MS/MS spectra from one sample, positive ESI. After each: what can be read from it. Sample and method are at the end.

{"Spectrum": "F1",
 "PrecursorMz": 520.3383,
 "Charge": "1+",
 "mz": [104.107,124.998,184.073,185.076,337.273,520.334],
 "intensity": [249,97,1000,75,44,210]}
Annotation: [M+H]+ of LPC 18:2, C26H50NO7P (rule-based lipid annotation). Eluted at 511 s.

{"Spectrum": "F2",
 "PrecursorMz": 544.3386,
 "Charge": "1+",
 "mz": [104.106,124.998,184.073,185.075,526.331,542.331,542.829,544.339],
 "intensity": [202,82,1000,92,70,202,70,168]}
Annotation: Level 3: LPC 20:4 | C28H50NO7P | [M+H]+. Double-bond position and branching are not determined. Eluted at 513 s.

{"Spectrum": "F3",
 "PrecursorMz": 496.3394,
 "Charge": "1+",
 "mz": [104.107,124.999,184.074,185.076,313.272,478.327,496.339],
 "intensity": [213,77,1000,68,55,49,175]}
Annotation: Fragments are those of a lysophosphatidylcholine. Mass fits LPC 16:0, C24H50NO7P, as [M+H]+. Eluted at 521 s.

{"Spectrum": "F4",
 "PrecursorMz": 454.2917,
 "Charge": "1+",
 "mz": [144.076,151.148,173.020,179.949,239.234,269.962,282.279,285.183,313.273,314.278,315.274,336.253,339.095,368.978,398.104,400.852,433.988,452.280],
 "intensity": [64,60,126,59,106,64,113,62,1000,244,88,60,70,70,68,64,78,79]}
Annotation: lysophosphatidylethanolamine; LPE 16:0; C21H44NO7P; [M+H]+. Eluted at 521 s.

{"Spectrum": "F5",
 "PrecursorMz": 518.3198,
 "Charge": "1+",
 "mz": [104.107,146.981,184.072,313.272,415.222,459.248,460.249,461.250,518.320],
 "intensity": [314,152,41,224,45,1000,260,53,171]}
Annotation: [M+Na]+ of LPC 16:0, C24H50NO7P. (p = 0.94). Eluted at 522 s.

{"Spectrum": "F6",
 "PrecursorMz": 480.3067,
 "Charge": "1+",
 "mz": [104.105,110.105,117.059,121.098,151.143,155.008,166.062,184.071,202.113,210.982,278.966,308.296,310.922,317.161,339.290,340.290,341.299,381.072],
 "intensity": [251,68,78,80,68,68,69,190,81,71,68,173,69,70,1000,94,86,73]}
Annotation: The ion is C23H47NO7P+. Likely class: Glycerophospholipids. (p = 1.00). Eluted at 532 s.

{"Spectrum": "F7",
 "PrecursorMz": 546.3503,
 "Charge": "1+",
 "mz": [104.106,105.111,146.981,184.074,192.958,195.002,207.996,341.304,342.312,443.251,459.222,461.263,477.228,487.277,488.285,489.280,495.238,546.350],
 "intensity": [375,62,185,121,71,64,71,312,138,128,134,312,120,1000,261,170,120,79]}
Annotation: [M+Na]+ of LPC 18:0, C26H54NO7P. (p = 0.93). Eluted at 568 s.

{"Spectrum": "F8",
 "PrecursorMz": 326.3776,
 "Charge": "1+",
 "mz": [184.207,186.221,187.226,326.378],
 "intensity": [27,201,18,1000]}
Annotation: [M]+ of C22H48N: Didecyl-dimethylammonium, CCCCCCCCCC[N+](C)(C)CCCCCCCCCC, or an isomer much like it. Likely class: Organonitrogen compounds. (p = 0.96). Eluted at 606 s.
Candidates for C22H48N [M]+, with the chance of each: Didecyl-dimethylammonium, CCCCCCCCCC[N+](C)(C)CCCCCCCCCC (0.96); not listed (0.04)

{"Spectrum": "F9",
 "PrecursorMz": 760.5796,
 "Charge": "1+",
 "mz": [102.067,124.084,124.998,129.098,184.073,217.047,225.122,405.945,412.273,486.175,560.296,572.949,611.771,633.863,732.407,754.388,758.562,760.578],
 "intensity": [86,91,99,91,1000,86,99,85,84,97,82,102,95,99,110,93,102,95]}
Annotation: phosphatidylcholine; PC 34:1; C42H82NO8P; [M+H]+. Eluted at 607 s.

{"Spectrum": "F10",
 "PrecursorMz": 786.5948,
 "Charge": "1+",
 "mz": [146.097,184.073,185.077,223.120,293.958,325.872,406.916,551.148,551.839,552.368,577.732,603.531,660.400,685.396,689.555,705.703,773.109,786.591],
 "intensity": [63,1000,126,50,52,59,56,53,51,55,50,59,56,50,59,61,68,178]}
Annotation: Fragments are those of a phosphatidylcholine. Mass fits PC 36:2, C44H84NO8P, as [M+H]+. Eluted at 630 s.

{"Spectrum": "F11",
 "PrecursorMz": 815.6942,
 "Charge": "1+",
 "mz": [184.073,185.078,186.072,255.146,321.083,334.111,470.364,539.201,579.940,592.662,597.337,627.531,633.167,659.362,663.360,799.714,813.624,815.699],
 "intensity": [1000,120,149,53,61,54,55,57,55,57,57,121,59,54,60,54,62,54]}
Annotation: Fragments are those of a sphingomyelin. Mass fits SM 42:1;O2, C47H95N2O6P, as [M+H]+. Eluted at 710 s.

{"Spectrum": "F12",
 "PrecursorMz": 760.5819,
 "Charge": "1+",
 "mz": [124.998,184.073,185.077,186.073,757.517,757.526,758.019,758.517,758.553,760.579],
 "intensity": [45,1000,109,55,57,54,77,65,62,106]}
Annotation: phosphatidylcholine; PC 34:1; C42H82NO8P; [M+H]+. Eluted at 752 s.

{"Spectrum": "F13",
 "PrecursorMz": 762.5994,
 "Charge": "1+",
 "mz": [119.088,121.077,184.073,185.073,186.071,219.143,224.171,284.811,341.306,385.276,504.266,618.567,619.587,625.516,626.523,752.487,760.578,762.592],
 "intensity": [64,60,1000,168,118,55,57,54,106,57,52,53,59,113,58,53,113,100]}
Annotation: PC 34:0, C42H84NO8P, [M+H]+; phosphatidylcholine by its class-specific fragments. Only the total of carbons and double bonds is known. Eluted at 803 s.

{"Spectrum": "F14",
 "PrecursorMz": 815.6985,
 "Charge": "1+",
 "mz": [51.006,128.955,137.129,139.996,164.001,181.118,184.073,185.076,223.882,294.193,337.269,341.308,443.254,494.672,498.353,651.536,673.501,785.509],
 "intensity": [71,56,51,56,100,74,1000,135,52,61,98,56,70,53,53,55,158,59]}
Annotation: [M+H]+ of SM 42:1;O2, C47H95N2O6P (rule-based lipid annotation). Sum composition; the individual chains are not resolved. Eluted at 815 s.

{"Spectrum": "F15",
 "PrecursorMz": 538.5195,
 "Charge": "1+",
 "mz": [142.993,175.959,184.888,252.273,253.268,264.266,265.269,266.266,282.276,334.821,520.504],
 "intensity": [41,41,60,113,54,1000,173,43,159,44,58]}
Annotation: Fragments are those of a ceramide. Mass fits Cer 18:1;O2/16:0, C34H67NO3, as [M+H]+. Eluted at 831 s.

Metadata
Organism or sample type: Mus musculus
MS platform: maXis
Preparation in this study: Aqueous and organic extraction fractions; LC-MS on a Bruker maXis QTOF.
Extract: aqueous
Data set: Mouse dataset
